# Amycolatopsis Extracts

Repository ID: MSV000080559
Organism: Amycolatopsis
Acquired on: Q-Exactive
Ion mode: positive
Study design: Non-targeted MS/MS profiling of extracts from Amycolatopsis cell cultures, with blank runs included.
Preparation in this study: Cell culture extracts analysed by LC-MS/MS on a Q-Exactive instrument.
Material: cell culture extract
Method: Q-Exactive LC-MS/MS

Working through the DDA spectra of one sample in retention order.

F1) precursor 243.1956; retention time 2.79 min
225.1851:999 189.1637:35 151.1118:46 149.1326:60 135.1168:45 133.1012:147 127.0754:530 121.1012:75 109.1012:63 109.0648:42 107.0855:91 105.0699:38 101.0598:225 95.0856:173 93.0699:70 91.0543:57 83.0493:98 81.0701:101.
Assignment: Likely formula C14H26O3 ([M+H]+, ion C14H27O3+).
Peak formulas, by exact mass: 225.1851 C14H25O2+ (H2O lost); 149.1326 C11H17+ (C3H10O3 lost); 133.1012 C10H13+ (C4H14O3 lost); 127.0754 C7H11O2+ (C7H16O lost); 121.1012 C9H13+ (C5H14O3 lost); 109.1012 C8H13+ (C6H14O3 lost); 109.0648 C7H9O+ (C7H18O2 lost); 107.0855 C8H11+ (C6H16O3 lost); 101.0598 C5H9O2+ (C9H18O lost); 95.0856 C7H11+ (C7H16O3 lost); 93.0699 C7H9+ (C7H18O3 lost); 91.0543 C7H7+ (C7H20O3 lost); 83.0493 C5H7O+ (C9H20O2 lost); 81.0701 C6H9+ (C8H18O3 lost)

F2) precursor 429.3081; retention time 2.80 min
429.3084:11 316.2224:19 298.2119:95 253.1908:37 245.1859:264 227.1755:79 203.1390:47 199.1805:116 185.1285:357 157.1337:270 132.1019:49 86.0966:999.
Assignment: Likely formula C21H40N4O5 ([M+H]+, ion C21H41N4O5+). Class: Polypeptides.
Peak formulas, by exact mass: 429.3084 C21H41N4O5+ precursor; 298.2119 C15H28N3O3+ (C6H13NO2 lost); 245.1859 C12H25N2O3+ (C9H16N2O2 lost); 227.1755 C12H23N2O2+; 203.1390 C9H19N2O3+; 199.1805 C11H23N2O+; 185.1285 C9H17N2O2+; 157.1337 C8H17N2O+; 132.1019 C6H14NO2+; 86.0966 C5H12N+

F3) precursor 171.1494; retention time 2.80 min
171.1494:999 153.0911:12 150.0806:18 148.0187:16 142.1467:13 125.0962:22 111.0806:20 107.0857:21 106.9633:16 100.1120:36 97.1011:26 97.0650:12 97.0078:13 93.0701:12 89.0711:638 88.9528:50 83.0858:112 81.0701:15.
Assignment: Ion formula C9H19N2O+; adduct and structure open. Possibly formed in the source.
Peak formulas, by exact mass: 171.1494 C9H19N2O+ precursor; 100.1120 C6H14N+ (C3H5NO lost); 97.1011 C7H13+ (C2H6N2O lost); 89.0711 C3H9N2O+ (C6H10 lost); 83.0858 C6H11+ (C3H8N2O lost)

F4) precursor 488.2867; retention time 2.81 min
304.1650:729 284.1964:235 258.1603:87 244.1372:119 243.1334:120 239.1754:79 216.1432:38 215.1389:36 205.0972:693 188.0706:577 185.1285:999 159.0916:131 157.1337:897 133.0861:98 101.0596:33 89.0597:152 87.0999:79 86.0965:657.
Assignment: Likely formula C25H37N5O5 ([M+H]+, ion C25H38N5O5+). Class: Polypeptides.
Peak formulas, by exact mass: 304.1650 C16H22N3O3+ (C9H16N2O2 lost); 284.1964 C14H26N3O3+; 258.1603 C15H20N3O+; 243.1334 C11H19N2O4+; 239.1754 C13H23N2O2+; 205.0972 C11H13N2O2+; 188.0706 C11H10NO2+; 185.1285 C9H17N2O2+; 159.0916 C10H11N2+; 157.1337 C8H17N2O+; 86.0965 C5H12N+

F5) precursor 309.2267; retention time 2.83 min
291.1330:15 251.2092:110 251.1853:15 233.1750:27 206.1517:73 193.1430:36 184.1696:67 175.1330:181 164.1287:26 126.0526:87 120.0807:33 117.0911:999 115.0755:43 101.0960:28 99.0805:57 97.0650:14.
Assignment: Likely formula C15H32O6 ([M+H]+, ion C15H33O6+). Class: Organooxygen compounds.
Peak formulas, by exact mass: 175.1330 C9H19O3+ (C6H14O3 lost); 117.0911 C6H13O2+ (C9H20O4 lost); 115.0755 C6H11O2+ (C9H22O4 lost); 99.0805 C6H11O+
Structure candidates for C15H32O6 [M+H]+, most likely first: PPG (5), CC(O)COC(C)COC(C)COC(C)COC(C)CO 20%; OCCCOCCCOCCCOCCCOCCCO 10%; CC(O)COCC(C)OC(C)COCC(C)OC(C)CO 8%; CC(O)COC(C)COCC(C)OCC(C)OCC(C)O 5%; CC(O)COCC(C)OCC(C)OCC(C)OCC(C)O (in silico) 3%; not listed 54%

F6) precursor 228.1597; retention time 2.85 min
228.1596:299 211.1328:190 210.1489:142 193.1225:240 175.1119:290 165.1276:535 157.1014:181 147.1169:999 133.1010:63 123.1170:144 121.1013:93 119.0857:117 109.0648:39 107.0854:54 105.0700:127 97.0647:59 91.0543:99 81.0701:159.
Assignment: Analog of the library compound (NC(CCCCCC(=O)O)CCCCC(=O)O); mass difference -18.0106, -H2O. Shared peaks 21, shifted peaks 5. Ion formula C12H22NO3+. Most simply water lost: an anhydro form, or an in-source dehydration ion of the same compound, position undetermined. Treat the relationship as a lead only.
Peak formulas, by exact mass: 228.1596 C12H22NO3+ precursor; 211.1328 C12H19O3+ (NH3 lost); 193.1225 C12H17O2+ (H2O + NH3 lost); 175.1119 C12H15O+ (2 H2O + NH3 lost); 165.1276 C11H17O+ (CH5NO2 lost); 157.1014 C12H13+ (H9NO3 lost); 147.1169 C11H15+ (CH7NO3 lost); 133.1010 C10H13+ (C2H9NO3 lost); 123.1170 C9H15+ (C3H7NO3 lost); 121.1013 C9H13+ (C3H9NO3 lost); 119.0857 C9H11+ (C3H11NO3 lost); 109.0648 C7H9O+ (C5H13NO2 lost); 107.0854 C8H11+ (C4H11NO3 lost); 105.0700 C8H9+ (C4H13NO3 lost); 97.0647 C6H9O+ (C6H13NO2 lost); 91.0543 C7H7+ (C5H15NO3 lost); 81.0701 C6H9+ (C6H13NO3 lost)

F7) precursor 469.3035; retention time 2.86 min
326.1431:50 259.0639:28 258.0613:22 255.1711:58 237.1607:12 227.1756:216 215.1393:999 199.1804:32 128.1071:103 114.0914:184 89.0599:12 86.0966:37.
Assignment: Likely formula C23H40N4O6 ([M+H]+, ion C23H41N4O6+).
Peak formulas, by exact mass: 255.1711 C13H23N2O3+; 227.1756 C12H23N2O2+; 215.1393 C10H19N2O3+; 128.1071 C7H14NO+; 114.0914 C6H12NO+

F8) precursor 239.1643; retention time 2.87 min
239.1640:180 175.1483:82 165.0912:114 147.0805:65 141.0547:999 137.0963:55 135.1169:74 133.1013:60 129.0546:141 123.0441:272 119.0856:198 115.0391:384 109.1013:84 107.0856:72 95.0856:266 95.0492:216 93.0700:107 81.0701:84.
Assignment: Ion formula C14H23O3+; adduct and structure open.
Peak formulas, by exact mass: 239.1640 C14H23O3+ precursor; 175.1483 C13H19+ (CH2O2 + H2O lost); 165.0912 C10H13O2+ (C4H10O lost); 141.0547 C7H9O3+ (C7H14 lost); 137.0963 C9H13O+ (C5H10O2 lost); 135.1169 C10H15+ (C4H8O3 lost); 133.1013 C10H13+ (C4H10O3 lost); 129.0546 C6H9O3+ (C8H14 lost); 123.0441 C7H7O2+ (C7H16O lost); 119.0856 C9H11+ (C5H12O3 lost); 115.0391 C5H7O3+ (C9H16 lost); 109.1013 C8H13+ (C6H10O3 lost); 107.0856 C8H11+ (C6H12O3 lost); 95.0856 C7H11+ (C7H12O3 lost); 95.0492 C6H7O+ (C8H16O2 lost); 93.0700 C7H9+ (C7H14O3 lost); 81.0701 C6H9+ (C8H14O3 lost)

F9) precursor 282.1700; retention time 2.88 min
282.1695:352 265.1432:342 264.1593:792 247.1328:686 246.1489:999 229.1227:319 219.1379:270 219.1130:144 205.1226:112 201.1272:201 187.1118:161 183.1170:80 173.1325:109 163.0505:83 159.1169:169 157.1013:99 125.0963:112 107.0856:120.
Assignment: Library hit: Cycloheximide; C15H23NO4; [M+H]+; C(O)(CC1CC(=O)NC(=O)C1)C1CC(C)CC(C)C1=O. Belongs to Piperidines.
Peak formulas, by exact mass: 282.1695 C15H24NO4+ precursor; 265.1432 C15H21O4+ (NH3 lost); 264.1593 C15H22NO3+ (H2O lost); 247.1328 C15H19O3+ (H2O + NH3 lost); 246.1489 C15H20NO2+ (2 H2O lost); 229.1227 C15H17O2+ (2 H2O + NH3 lost); 219.1379 C14H19O2+ (CH5NO2 lost); 205.1226 C13H17O2+ (C2H7NO2 lost); 201.1272 C14H17O+ (CH7NO3 lost); 187.1118 C13H15O+ (C2H9NO3 lost); 183.1170 C14H15+ (CH9NO4 lost); 173.1325 C13H17+ (C2H7NO4 lost); 159.1169 C12H15+ (C3H9NO4 lost); 157.1013 C12H13+ (C3H11NO4 lost); 125.0963 C8H13O+ (C7H11NO3 lost); 107.0856 C8H11+ (C7H13NO4 lost)

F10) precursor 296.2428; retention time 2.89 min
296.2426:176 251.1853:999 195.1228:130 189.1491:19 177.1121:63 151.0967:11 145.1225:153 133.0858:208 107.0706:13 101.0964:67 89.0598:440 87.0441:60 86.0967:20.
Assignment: Likely formula C14H30O5 ([M+NH4]+, ion C14H34NO5+).
Peak formulas, by exact mass: 296.2426 C14H34NO5+ precursor; 251.1853 C12H27O5+ (C2H7N lost); 195.1228 C8H19O5+ (C6H15N lost); 145.1225 C8H17O2+ (C6H17NO3 lost); 133.0858 C6H13O3+ (C8H21NO2 lost); 101.0964 C6H13O+ (C8H21NO4 lost); 89.0598 C4H9O2+; 87.0441 C4H7O2+
Structure candidates for C14H30O5 [M+NH4]+, most likely first: 1-[2-[2-[2-(2-ethoxyethoxy)ethoxy]ethoxy]ethoxy]butane, CCCCOCCOCCOCCOCCOCC 36%; not listed 64%

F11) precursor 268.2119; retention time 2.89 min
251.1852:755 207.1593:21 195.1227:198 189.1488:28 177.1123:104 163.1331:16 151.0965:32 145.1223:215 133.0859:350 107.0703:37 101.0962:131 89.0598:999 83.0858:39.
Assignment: C12H26O5, seen as [M+NH4]+; assigned to Tetraethyleneglycol monobutyl ether, CCCCOCCOCCOCCOCCO. Class: Organooxygen compounds.
Peak formulas, by exact mass: 251.1852 C12H27O5+ (NH3 lost); 195.1227 C8H19O5+ (C4H11N lost); 145.1223 C8H17O2+ (C4H13NO3 lost); 133.0859 C6H13O3+ (C6H17NO2 lost); 101.0962 C6H13O+ (C6H17NO4 lost); 89.0598 C4H9O2+ (C8H21NO3 lost)
Structure candidates for C12H26O5 [M+NH4]+, most likely first: Tetraethyleneglycol monobutyl ether, CCCCOCCOCCOCCOCCO 92%; not listed 8%

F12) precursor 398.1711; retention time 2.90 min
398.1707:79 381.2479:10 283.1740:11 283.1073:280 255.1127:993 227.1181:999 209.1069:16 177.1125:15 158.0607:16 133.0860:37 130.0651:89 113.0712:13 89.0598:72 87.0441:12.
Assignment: Likely formula C21H23N3O5 ([M+H]+, ion C21H24N3O5+). Class: Carboxylic acids and derivatives.
Peak formulas, by exact mass: 398.1707 C21H24N3O5+ precursor; 283.1073 C16H15N2O3+ (C5H9NO2 lost); 255.1127 C15H15N2O2+ (C6H9NO3 lost); 227.1181 C14H15N2O+ (C7H9NO4 lost); 130.0651 C9H8N+

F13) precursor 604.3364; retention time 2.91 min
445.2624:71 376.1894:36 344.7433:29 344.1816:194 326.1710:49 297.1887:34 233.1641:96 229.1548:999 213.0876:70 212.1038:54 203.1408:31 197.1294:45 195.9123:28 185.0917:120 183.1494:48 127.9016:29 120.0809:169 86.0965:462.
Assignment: Likely formula C30H45N5O8 ([M+H]+, ion C30H46N5O8+). Class: Polypeptides.
Peak formulas, by exact mass: 344.1816 C15H26N3O6+; 326.1710 C15H24N3O5+; 233.1641 C14H21N2O+; 229.1548 C11H21N2O3+; 213.0876 C9H13N2O4+; 212.1038 C9H14N3O3+; 197.1294 C10H17N2O2+; 185.0917 C8H13N2O3+; 183.1494 C10H19N2O+; 120.0809 C8H10N+; 86.0965 C5H12N+

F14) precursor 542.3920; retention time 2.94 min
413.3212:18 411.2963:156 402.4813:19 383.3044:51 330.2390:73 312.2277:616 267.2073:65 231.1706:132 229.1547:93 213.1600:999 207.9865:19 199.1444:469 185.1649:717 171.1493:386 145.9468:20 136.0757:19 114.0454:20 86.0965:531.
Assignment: Likely formula C27H51N5O6 ([M+H]+, ion C27H52N5O6+).
Peak formulas, by exact mass: 411.2963 C21H39N4O4+ (C6H13NO2 lost); 383.3044 C25H39N2O+ (C2H13N3O5 lost); 330.2390 C16H32N3O4+; 312.2277 C16H30N3O3+; 267.2073 C15H27N2O2+; 231.1706 C11H23N2O3+; 229.1547 C11H21N2O3+; 213.1600 C11H21N2O2+; 199.1444 C10H19N2O2+; 185.1649 C10H21N2O+; 171.1493 C9H19N2O+; 86.0965 C5H12N+

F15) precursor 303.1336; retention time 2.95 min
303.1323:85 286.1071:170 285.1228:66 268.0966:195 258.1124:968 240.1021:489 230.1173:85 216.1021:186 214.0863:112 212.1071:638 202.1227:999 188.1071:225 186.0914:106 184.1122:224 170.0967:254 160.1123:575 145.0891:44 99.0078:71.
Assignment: Likely formula C16H18N2O4 ([M+H]+, ion C16H19N2O4+).
Peak formulas, by exact mass: 303.1323 C16H19N2O4+ precursor; 286.1071 C16H16NO4+ (NH3 lost); 285.1228 C16H17N2O3+ (H2O lost); 268.0966 C16H14NO3+ (H2O + NH3 lost); 258.1124 C15H16NO3+ (CH3NO lost); 240.1021 C15H14NO2+ (CH5NO2 lost); 230.1173 C14H16NO2+ (C2H3NO2 lost); 216.1021 C13H14NO2+ (C3H5NO2 lost); 214.0863 C13H12NO2+ (C3H7NO2 lost); 212.1071 C14H14NO+ (C2H5NO3 lost); 202.1227 C13H16NO+ (C3H3NO3 lost); 188.1071 C12H14NO+ (C4H5NO3 lost); 186.0914 C12H12NO+ (C4H7NO3 lost); 184.1122 C13H14N+ (C3H5NO4 lost); 170.0967 C12H12N+ (C4H7NO4 lost); 160.1123 C11H14N+ (C5H5NO4 lost); 99.0078 C4H3O3+

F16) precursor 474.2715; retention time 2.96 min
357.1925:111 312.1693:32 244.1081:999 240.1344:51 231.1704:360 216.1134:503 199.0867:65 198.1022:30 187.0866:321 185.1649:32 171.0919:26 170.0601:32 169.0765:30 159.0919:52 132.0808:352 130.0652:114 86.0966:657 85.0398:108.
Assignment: Likely formula C24H35N5O5 ([M+H]+, ion C24H36N5O5+). Class: Polypeptides.
Peak formulas, by exact mass: 357.1925 C19H25N4O3+ (C5H11NO2 lost); 244.1081 C13H14N3O2+; 240.1344 C11H18N3O3+; 231.1704 C11H23N2O3+; 216.1134 C12H14N3O+; 199.0867 C12H11N2O+; 187.0866 C11H11N2O+; 159.0919 C10H11N2+; 132.0808 C9H10N+; 130.0652 C9H8N+; 86.0966 C5H12N+; 85.0398 C3H5N2O+
Structure candidates for C24H35N5O5 [M+H]+, most likely first: CC(C)CC(NC(=O)C(Cc1c[nH]c2ccccc12)NC(=O)CN)C(=O)NC(C(=O)O)C(C)C (in silico) 10%; CCC(C)C(NC(=O)C(Cc1c[nH]c2ccccc12)NC(=O)CN)C(=O)NC(C(=O)O)C(C)C (in silico) 3%; not listed 87%

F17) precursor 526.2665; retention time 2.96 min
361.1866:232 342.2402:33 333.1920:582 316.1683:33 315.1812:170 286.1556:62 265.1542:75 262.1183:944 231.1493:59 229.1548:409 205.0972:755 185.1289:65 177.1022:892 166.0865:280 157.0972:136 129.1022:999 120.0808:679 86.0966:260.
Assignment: Likely formula C27H35N5O6 ([M+H]+, ion C27H36N5O6+). Class: Polypeptides.
Peak formulas, by exact mass: 361.1866 C18H25N4O4+ (C9H11NO2 lost); 333.1920 C17H25N4O3+ (C10H11NO3 lost); 286.1556 C16H20N3O2+; 265.1542 C14H21N2O3+; 262.1183 C13H16N3O3+; 231.1493 C14H19N2O+; 229.1548 C11H21N2O3+; 205.0972 C11H13N2O2+; 185.1289 C9H17N2O2+; 177.1022 C10H13N2O+; 166.0865 C9H12NO2+; 157.0972 C7H13N2O2+; 129.1022 C6H13N2O+; 120.0808 C8H10N+; 86.0966 C5H12N+
Structure candidates for C27H35N5O6 [M+H]+, most likely first: CC(C)C(NC(=O)CNC(=O)C(Cc1ccccc1)NC(=O)CN)C(=O)NC(Cc1ccccc1)C(=O)O (in silico) 18%; not listed 82%

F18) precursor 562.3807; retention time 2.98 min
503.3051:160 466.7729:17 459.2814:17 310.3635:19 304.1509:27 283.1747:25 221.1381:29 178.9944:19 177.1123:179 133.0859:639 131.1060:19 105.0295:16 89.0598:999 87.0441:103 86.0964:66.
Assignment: Likely formula C25H52O12 ([M+NH4]+, ion C25H56NO12+). Class: Organooxygen compounds.
Peak formulas, by exact mass: 503.3051 C22H47O12+ (C3H9N lost); 177.1123 C8H17O4+; 133.0859 C6H13O3+; 89.0598 C4H9O2+; 87.0441 C4H7O2+
Structure candidates for C25H52O12 [M+NH4]+, most likely first: CC(C)OCCOCCOCCOCCOCCOCCOCCOCCOCCOCCOCCO 6%; CCOCCOCCOCCOCCOCCOCCOCCOCCOCCOCCOCCOC 5%; CC(COCCOCCOCCOCCOCCO)OCC(C)OCC(C)OCCOCCOCCO (in silico) 4%; not listed 85%

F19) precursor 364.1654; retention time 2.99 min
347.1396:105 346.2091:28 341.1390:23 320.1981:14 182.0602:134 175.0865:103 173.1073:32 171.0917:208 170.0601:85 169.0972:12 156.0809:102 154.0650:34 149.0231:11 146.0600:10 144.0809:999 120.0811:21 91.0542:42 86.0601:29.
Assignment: Likely formula C21H21N3O3 ([M+H]+, ion C21H22N3O3+). Class: Carboxylic acids and derivatives.
Peak formulas, by exact mass: 347.1396 C21H19N2O3+ (NH3 lost); 182.0602 C12H8NO+ (C9H14N2O2 lost); 175.0865 C10H11N2O+ (C11H11NO2 lost); 171.0917 C11H11N2+ (C10H11NO3 lost); 170.0601 C11H8NO+ (C10H14N2O2 lost); 156.0809 C11H10N+; 144.0809 C10H10N+; 91.0542 C7H7+
Structure candidates for C21H21N3O3 [M+H]+, most likely first: O=C(O)C(Cc1ccccc1)NC(=O)C1Cc2c([nH]c3ccccc23)CN1 (in silico) 15%; O=C(O)C(Cc1ccccc1)NC(=O)N1CCc2c([nH]c3ccccc23)C1 4%; not listed 81%

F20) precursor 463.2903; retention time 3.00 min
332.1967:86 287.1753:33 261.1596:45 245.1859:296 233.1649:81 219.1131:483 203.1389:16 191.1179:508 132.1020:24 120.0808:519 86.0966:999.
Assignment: Likely formula C24H38N4O5 ([M+H]+, ion C24H39N4O5+). Class: Polypeptides.
Peak formulas, by exact mass: 332.1967 C18H26N3O3+ (C6H13NO2 lost); 261.1596 C15H21N2O2+; 245.1859 C12H25N2O3+; 233.1649 C14H21N2O+; 219.1131 C12H15N2O2+; 191.1179 C11H15N2O+; 120.0808 C8H10N+; 86.0966 C5H12N+
Structure candidates for C24H38N4O5 [M+H]+, most likely first: CC(C)CC(NC(=O)C(CC(C)C)NC(=O)C(Cc1ccccc1)NC(=O)C(C)N)C(=O)O (in silico) 14%; CCC(C)C(NC(=O)C(CC(C)C)NC(=O)C(Cc1ccccc1)NC(=O)C(C)N)C(=O)O (in silico) 4%; not listed 82%

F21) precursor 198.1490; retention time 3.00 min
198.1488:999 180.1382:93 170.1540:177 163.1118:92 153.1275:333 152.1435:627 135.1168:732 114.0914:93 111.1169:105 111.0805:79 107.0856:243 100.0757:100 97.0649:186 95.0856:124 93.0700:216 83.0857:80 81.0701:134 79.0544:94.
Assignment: Ion formula C11H20NO2+; adduct and structure open.
Peak formulas, by exact mass: 198.1488 C11H20NO2+ precursor; 180.1382 C11H18NO+ (H2O lost); 170.1540 C10H20NO+ (CO lost); 163.1118 C11H15O+ (H2O + NH3 lost); 153.1275 C10H17O+ (CH3NO lost); 152.1435 C10H18N+ (CH2O2 lost); 135.1168 C10H15+ (CH5NO2 lost); 114.0914 C6H12NO+ (C5H8O lost); 111.1169 C8H15+ (C3H5NO2 lost); 111.0805 C7H11O+ (C4H9NO lost); 107.0856 C8H11+ (C3H9NO2 lost); 100.0757 C5H10NO+ (C6H10O lost); 97.0649 C6H9O+ (C5H11NO lost); 95.0856 C7H11+ (C4H9NO2 lost); 93.0700 C7H9+ (C4H11NO2 lost); 83.0857 C6H11+ (C5H9NO2 lost); 81.0701 C6H9+ (C5H11NO2 lost); 79.0544 C6H7+ (C5H13NO2 lost)

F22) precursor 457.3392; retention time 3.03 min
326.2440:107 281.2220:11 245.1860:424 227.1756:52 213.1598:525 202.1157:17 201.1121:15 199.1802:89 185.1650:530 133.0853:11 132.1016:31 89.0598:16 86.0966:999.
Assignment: Likely formula C23H44N4O5 ([M+H]+, ion C23H45N4O5+).
Peak formulas, by exact mass: 326.2440 C17H32N3O3+ (C6H13NO2 lost); 245.1860 C12H25N2O3+; 227.1756 C12H23N2O2+; 213.1598 C11H21N2O2+; 199.1802 C11H23N2O+; 185.1650 C10H21N2O+; 86.0966 C5H12N+

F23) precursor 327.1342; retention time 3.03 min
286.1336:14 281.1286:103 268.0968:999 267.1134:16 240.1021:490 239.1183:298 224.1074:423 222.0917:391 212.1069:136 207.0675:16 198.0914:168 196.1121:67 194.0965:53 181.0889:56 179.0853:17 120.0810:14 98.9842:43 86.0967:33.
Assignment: Likely formula C18H18N2O4 ([M+H]+, ion C18H19N2O4+).
Peak formulas, by exact mass: 281.1286 C17H17N2O2+ (CH2O2 lost); 268.0968 C16H14NO3+ (C2H5NO lost); 240.1021 C15H14NO2+ (C3H5NO2 lost); 239.1183 C15H15N2O+ (C3H4O3 lost); 224.1074 C15H14NO+ (C3H5NO3 lost); 222.0917 C15H12NO+ (C3H7NO3 lost); 212.1069 C14H14NO+ (C4H5NO3 lost); 198.0914 C13H12NO+ (C5H7NO3 lost); 196.1121 C14H14N+ (C4H5NO4 lost); 194.0965 C14H12N+ (C4H7NO4 lost)

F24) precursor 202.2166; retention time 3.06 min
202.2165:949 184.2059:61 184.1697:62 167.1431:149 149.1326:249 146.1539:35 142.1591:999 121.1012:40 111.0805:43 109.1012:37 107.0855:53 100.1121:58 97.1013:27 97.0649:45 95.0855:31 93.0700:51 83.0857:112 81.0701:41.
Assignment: Likely formula C12H27NO ([M+H]+, ion C12H28NO+).
Peak formulas, by exact mass: 202.2165 C12H28NO+ precursor; 184.2059 C12H26N+ (H2O lost); 142.1591 C9H20N+ (C3H8O lost); 100.1121 C6H14N+ (C6H14O lost); 83.0857 C6H11+ (C6H17NO lost); 81.0701 C6H9+ (C6H19NO lost)

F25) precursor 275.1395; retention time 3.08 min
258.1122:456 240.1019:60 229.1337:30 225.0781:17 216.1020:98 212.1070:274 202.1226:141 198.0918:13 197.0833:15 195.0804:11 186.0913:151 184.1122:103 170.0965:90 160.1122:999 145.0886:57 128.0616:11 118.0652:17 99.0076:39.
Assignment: Likely formula C15H18N2O3 ([M+H]+, ion C15H19N2O3+).
Peak formulas, by exact mass: 258.1122 C15H16NO3+ (NH3 lost); 240.1019 C15H14NO2+ (H2O + NH3 lost); 216.1020 C13H14NO2+ (C2H5NO lost); 212.1070 C14H14NO+ (CH5NO2 lost); 202.1226 C13H16NO+ (C2H3NO2 lost); 186.0913 C12H12NO+ (C3H7NO2 lost); 184.1122 C13H14N+ (C2H5NO3 lost); 170.0965 C12H12N+ (C3H7NO3 lost); 160.1122 C11H14N+ (C4H5NO3 lost)

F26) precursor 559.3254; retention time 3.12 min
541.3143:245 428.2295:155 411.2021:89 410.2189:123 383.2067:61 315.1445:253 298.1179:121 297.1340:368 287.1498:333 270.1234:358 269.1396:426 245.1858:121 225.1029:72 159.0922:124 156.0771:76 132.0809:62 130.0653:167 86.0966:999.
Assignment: Likely formula C28H42N6O6 ([M+H]+, ion C28H43N6O6+). Class: Polypeptides.
Peak formulas, by exact mass: 541.3143 C28H41N6O5+ (H2O lost); 428.2295 C22H30N5O4+ (C6H13NO2 lost); 411.2021 C22H27N4O4+ (C6H16N2O2 lost); 410.2189 C22H28N5O3+ (C6H15NO3 lost); 383.2067 C21H27N4O3+ (C7H16N2O3 lost); 315.1445 C16H19N4O3+; 298.1179 C16H16N3O3+; 270.1234 C15H16N3O2+; 245.1858 C12H25N2O3+; 225.1029 C14H13N2O+; 159.0922 C10H11N2+; 156.0771 C6H10N3O2+; 132.0809 C9H10N+; 130.0653 C9H8N+; 86.0966 C5H12N+
Structure candidates for C28H42N6O6 [M+H]+, most likely first: CC(C)CC(NC(=O)C(CC(C)C)NC(=O)C(Cc1c[nH]c2ccccc12)NC(=O)C(N)CCC(N)=O)C(=O)O (in silico) 7%; CCC(C)C(NC(=O)C(CC(C)C)NC(=O)C(Cc1c[nH]c2ccccc12)NC(=O)C(N)CCC(N)=O)C(=O)O (in silico) 3%; CCC(C)C(NC(=O)C(Cc1c[nH]c2ccccc12)NC(=O)C(N)CCC(N)=O)C(=O)NC(CC(C)C)C(=O)O (in silico) 3%; not listed 87%

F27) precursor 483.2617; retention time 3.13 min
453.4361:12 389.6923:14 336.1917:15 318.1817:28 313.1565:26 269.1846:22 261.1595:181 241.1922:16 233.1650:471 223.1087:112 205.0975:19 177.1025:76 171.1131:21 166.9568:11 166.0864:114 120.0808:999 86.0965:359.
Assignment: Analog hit: PheGlyGlyPhe | NC(Cc1ccccc1)C(=O)NCC(=O)NCC(=O)NC(Cc1ccccc1)C(=O)O | [M+H]+ | delta +56.0626 | +C4H8. (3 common, 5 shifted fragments) Formula C26H34N4O5, [M+H]+. Treat the relationship as a lead only.
Peak formulas, by exact mass: 336.1917 C17H26N3O4+ (C9H9NO lost); 318.1817 C17H24N3O3+ (C9H11NO2 lost); 261.1595 C15H21N2O2+; 233.1650 C14H21N2O+; 223.1087 C11H15N2O3+; 205.0975 C11H13N2O2+; 177.1025 C10H13N2O+; 171.1131 C8H15N2O2+; 166.0864 C9H12NO2+; 120.0808 C8H10N+

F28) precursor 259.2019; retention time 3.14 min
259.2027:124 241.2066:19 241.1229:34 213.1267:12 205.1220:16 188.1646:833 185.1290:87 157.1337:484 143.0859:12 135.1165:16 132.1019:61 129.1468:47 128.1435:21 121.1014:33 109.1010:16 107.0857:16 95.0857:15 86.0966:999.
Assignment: Likely formula C13H26N2O3 ([M+H]+, ion C13H27N2O3+). Class: Carboxylic acids and derivatives.
Peak formulas, by exact mass: 259.2027 C13H27N2O3+ precursor; 188.1646 C10H22NO2+ (C3H5NO lost); 185.1290 C9H17N2O2+ (C4H10O lost); 157.1337 C8H17N2O+ (C5H10O2 lost); 132.1019 C6H14NO2+ (C7H13NO lost); 86.0966 C5H12N+ (C8H15NO3 lost)

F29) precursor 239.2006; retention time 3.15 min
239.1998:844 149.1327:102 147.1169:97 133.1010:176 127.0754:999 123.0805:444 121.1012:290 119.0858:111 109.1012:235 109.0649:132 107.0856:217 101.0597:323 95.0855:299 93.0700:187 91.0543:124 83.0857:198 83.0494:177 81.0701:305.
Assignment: Ion formula C15H27O2+; adduct and structure open.
Peak formulas, by exact mass: 239.1998 C15H27O2+ precursor; 149.1327 C11H17+ (C4H10O2 lost); 127.0754 C7H11O2+ (C8H16 lost); 123.0805 C8H11O+ (C7H16O lost); 121.1012 C9H13+ (C6H14O2 lost); 119.0858 C9H11+ (C6H16O2 lost); 109.1012 C8H13+ (C7H14O2 lost); 109.0649 C7H9O+ (C8H18O lost); 107.0856 C8H11+ (C7H16O2 lost); 101.0597 C5H9O2+ (C10H18 lost); 95.0855 C7H11+ (C8H16O2 lost); 93.0700 C7H9+ (C8H18O2 lost); 91.0543 C7H7+ (C8H20O2 lost); 83.0857 C6H11+ (C9H16O2 lost); 83.0494 C5H7O+ (C10H20O lost); 81.0701 C6H9+ (C9H18O2 lost)
